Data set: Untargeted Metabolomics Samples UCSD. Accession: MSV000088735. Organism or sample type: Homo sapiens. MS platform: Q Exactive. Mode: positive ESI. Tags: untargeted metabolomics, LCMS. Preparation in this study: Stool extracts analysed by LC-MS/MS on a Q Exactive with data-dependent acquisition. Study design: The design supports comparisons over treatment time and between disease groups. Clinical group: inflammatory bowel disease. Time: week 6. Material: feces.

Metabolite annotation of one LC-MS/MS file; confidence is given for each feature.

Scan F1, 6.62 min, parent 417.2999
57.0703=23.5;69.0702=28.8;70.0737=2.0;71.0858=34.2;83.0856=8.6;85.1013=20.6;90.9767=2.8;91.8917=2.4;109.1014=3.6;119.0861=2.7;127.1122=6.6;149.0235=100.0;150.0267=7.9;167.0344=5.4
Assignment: Level 3: related to the [M+H]+ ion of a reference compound, C=CCCCCOC(=O)C(C)C1CCC2C3C(O)CC4CC(O)CCC4(C)C3CCC12C, with -C2H6 (-30.0470 Da). So [M+H]+ of C26H40O4. The formula is firmer than the structure.
Peaks:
  m/z 57.0703 C4H9+
  m/z 69.0702 C5H9+
  m/z 71.0858 C5H11+
  m/z 85.1013 C6H13+
  m/z 149.0235 C8H5O3+
  m/z 167.0344 C8H7O4+

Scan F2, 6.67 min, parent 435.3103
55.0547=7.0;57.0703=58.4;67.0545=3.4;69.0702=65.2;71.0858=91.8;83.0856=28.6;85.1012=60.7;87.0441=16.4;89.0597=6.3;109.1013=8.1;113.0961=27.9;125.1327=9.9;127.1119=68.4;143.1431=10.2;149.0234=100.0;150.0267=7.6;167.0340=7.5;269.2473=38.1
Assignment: Tentative composition C26H43O5+. Likely class: Benzene and substituted derivatives. Confidence 0.82.
Peaks:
  m/z 55.0547 C4H7+
  m/z 57.0703 C4H9+
  m/z 69.0702 C5H9+
  m/z 71.0858 C5H11+
  m/z 83.0856 C6H11+
  m/z 85.1012 C6H13+
  m/z 87.0441 C4H7O2+
  m/z 109.1013 C8H13+
  m/z 113.0961 C7H13O+
  m/z 125.1327 C9H17+
  m/z 127.1119 C8H15O+
  m/z 143.1431 C9H19O+
  m/z 149.0234 C8H5O3+
  m/z 167.0340 C8H7O4+
  m/z 269.2473 C17H33O2+

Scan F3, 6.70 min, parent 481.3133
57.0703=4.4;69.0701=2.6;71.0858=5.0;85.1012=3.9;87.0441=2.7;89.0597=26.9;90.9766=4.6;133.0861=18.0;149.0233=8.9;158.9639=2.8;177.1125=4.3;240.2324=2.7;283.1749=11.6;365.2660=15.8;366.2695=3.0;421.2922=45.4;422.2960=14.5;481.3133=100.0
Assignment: Ion C25H46NaO7+, likely [M+Na]+ of C25H46O7; structure open. This ion alone may not settle the call. Confidence 0.93.
Peaks:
  m/z 57.0703 C4H9+
  m/z 69.0701 C5H9+
  m/z 71.0858 C5H11+
  m/z 85.1012 C6H13+
  m/z 87.0441 C4H7O2+
  m/z 149.0233 C8H5O3+
  m/z 283.1749 C12H27O7+
  m/z 365.2660 C20H38NaO4+
  m/z 421.2922 C23H42NaO5+
  m/z 481.3133 precursor

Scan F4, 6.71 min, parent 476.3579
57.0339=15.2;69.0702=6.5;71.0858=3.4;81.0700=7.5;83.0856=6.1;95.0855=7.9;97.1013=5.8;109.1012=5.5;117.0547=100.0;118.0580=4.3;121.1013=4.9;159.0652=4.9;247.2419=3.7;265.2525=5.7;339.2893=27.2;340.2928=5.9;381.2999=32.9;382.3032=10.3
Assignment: Ion C25H50NO7+, likely [M+NH4]+ of C25H46O7; structure open. Confidence 0.96.
Peaks:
  m/z 57.0339 C3H5O+
  m/z 69.0702 C5H9+
  m/z 81.0700 C6H9+
  m/z 83.0856 C6H11+
  m/z 95.0855 C7H11+
  m/z 97.1013 C7H13+
  m/z 109.1012 C8H13+
  m/z 117.0547 C5H9O3+
  m/z 121.1013 C9H13+
  m/z 159.0652 C7H11O4+
  m/z 265.2525 C18H33O+
  m/z 339.2893 C21H39O3+
  m/z 381.2999 C23H41O4+
Structure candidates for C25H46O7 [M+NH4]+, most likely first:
  CCCCCCCCCCCCCCCC(CC(=O)OC(CO)COC(C)=O)OC(C)=O (0.09)
  none of these (0.91)

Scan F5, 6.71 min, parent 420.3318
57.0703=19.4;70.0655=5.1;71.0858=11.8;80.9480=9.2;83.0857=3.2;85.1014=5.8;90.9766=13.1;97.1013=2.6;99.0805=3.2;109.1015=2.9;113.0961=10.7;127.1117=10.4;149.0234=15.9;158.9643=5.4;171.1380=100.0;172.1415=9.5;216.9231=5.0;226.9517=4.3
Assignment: Ion C22H46NO6+, likely [M+NH4]+ of C22H42O6; structure open. Confidence 0.93.
Peaks:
  m/z 57.0703 C4H9+
  m/z 71.0858 C5H11+
  m/z 85.1014 C6H13+
  m/z 113.0961 C7H13O+
  m/z 127.1117 C8H15O+
  m/z 171.1380 C10H19O2+
Structure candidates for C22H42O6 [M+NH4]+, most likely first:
  2-[2-(2-octanoyloxyethoxy)ethoxy]ethyl octanoate, CCCCCCCC(=O)OCCOCCOCCOC(=O)CCCCCCC (0.19)
  Triethylene glycol bis(2-ethylhexanoate), CCCCC(CC)C(=O)OCCOCCOCCOC(=O)C(CC)CCCC (0.04)
  none of these (0.77)

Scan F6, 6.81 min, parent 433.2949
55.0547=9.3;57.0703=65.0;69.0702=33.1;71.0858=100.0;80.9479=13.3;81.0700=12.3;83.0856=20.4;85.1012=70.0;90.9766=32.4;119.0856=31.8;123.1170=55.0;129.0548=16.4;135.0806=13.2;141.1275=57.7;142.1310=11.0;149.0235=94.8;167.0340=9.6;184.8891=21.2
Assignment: The ion is C26H41O5+. Confidence 0.97.
Peaks:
  m/z 55.0547 C4H7+
  m/z 57.0703 C4H9+
  m/z 69.0702 C5H9+
  m/z 71.0858 C5H11+
  m/z 81.0700 C6H9+
  m/z 83.0856 C6H11+
  m/z 85.1012 C6H13+
  m/z 119.0856 C9H11+
  m/z 123.1170 C9H15+
  m/z 129.0548 C6H9O3+
  m/z 135.0806 C9H11O+
  m/z 141.1275 C9H17O+
  m/z 149.0235 C8H5O3+
  m/z 167.0340 C8H7O4+

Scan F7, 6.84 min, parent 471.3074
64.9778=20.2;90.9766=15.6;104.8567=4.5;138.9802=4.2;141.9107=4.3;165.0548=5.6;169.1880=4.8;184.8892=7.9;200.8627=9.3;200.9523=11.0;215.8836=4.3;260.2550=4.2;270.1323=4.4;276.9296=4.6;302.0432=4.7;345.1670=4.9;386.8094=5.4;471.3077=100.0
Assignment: Unassigned.

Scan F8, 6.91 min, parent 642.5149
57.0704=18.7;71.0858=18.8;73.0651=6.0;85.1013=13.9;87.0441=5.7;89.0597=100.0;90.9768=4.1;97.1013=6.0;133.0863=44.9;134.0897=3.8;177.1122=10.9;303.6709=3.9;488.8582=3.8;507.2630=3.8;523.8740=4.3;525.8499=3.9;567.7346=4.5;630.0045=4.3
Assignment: Ion C33H72NO10+, likely [M+NH4]+ of C33H68O10; structure open. Likely class: Organooxygen compounds. Confidence 0.95.
Peaks:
  m/z 57.0704 C4H9+
  m/z 71.0858 C5H11+
  m/z 73.0651 C4H9O+
  m/z 85.1013 C6H13+
  m/z 87.0441 C4H7O2+
  m/z 89.0597 C4H9O2+
  m/z 97.1013 C7H13+
  m/z 133.0863 C6H13O3+
  m/z 177.1122 C8H17O4+
Structure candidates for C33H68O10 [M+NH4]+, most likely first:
  CCCCCCCCCCCCCCCOCCOCCOCCOCCOCCOCCOCCOCCOCCO (0.30)
  none of these (0.70)
